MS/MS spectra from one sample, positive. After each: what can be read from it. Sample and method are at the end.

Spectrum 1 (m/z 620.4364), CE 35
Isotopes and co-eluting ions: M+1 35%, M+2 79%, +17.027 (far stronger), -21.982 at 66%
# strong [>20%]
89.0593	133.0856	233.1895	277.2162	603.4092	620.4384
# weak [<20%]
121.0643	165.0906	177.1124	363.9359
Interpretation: Ion formula C32H62NO10+; adduct and structure open. Retention 45 s.

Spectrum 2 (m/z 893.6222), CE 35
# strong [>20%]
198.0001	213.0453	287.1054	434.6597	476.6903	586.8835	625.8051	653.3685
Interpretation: Unknown. Retention 56 s.

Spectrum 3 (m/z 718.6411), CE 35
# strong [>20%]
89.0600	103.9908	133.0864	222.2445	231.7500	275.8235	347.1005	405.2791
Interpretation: Not annotated. Retention 71 s.

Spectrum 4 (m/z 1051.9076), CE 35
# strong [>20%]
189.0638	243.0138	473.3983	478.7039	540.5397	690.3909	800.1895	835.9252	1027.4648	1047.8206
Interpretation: Unknown. Retention 71 s.

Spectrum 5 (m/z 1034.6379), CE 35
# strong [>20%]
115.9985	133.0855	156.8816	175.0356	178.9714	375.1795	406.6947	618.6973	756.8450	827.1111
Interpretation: Not annotated. Retention 85 s.

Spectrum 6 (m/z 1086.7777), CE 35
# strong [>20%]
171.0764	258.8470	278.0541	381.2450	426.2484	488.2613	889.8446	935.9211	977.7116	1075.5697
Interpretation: No annotation. Retention 87 s.

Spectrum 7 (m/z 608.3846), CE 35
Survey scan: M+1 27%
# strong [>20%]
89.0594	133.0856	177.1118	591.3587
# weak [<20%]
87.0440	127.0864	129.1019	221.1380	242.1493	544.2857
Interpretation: Ion formula C26H58NO14+; adduct and structure open. Class: Organooxygen compounds. Retention 101 s.

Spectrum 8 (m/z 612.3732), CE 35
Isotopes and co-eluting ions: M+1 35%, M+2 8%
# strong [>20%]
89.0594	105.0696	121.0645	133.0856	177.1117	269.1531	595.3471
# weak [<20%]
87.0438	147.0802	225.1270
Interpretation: Likely formula C32H50O10 ([M+NH4]+, ion C32H54NO10+). Retention 109 s.
Chance of each structure for C32H50O10 [M+NH4]+: CC(c1ccccc1)c1ccc(OCCOCCOCCOCCOCCOCCOCCOCCOCCO)cc1 (in silico): 9%; OCCOCCOCCOCCOCCOCCOCCOCCOCCOc1ccccc1CCc1ccccc1 (in silico): 3%; other: 88%

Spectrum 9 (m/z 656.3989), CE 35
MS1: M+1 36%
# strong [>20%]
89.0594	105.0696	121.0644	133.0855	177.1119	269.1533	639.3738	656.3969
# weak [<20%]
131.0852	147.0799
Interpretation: Likely formula C34H54O11 ([M+NH4]+, ion C34H58NO11+). Retention 112 s.
Chance of each structure for C34H54O11 [M+NH4]+: CC(c1ccccc1)c1ccc(OCCOCCOCCOCCOCCOCCOCCOCCOCCOCCO)cc1 (in silico): 8%; CC(c1ccccc1)c1ccccc1OCCOCCOCCOCCOCCOCCOCCOCCOCCOCCO (in silico): 3%; other: 89%

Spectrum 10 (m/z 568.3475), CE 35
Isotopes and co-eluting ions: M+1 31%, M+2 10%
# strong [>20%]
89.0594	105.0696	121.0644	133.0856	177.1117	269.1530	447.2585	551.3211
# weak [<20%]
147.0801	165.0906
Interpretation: Likely formula C30H46O9 ([M+NH4]+, ion C30H50NO9+). Retention 113 s.
Chance of each structure for C30H46O9 [M+NH4]+: CC(c1ccccc1)c1ccc(OCCOCCOCCOCCOCCOCCOCCOCCO)cc1 (in silico): 10%; other: 90%

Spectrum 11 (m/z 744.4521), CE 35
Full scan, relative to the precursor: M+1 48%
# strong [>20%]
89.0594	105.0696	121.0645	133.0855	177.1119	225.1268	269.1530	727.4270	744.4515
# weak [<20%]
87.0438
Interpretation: Likely formula C38H62O13 ([M+NH4]+, ion C38H66NO13+). Retention 114 s.

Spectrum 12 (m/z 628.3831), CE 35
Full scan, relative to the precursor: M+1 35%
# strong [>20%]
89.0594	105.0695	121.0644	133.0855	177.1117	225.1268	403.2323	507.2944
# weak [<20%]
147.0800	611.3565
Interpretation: Ion formula probably C36H54NO8+. Retention 118 s.

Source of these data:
Source: Homo sapiens
Instrument: Obitrap ID-X Tribrid
Method: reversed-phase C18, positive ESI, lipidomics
Clinical group: deceased body donor
Time: 2-10 days (fresh, pre-placement)
Material: tibial bone
Decomposition stage: Fresh
Title: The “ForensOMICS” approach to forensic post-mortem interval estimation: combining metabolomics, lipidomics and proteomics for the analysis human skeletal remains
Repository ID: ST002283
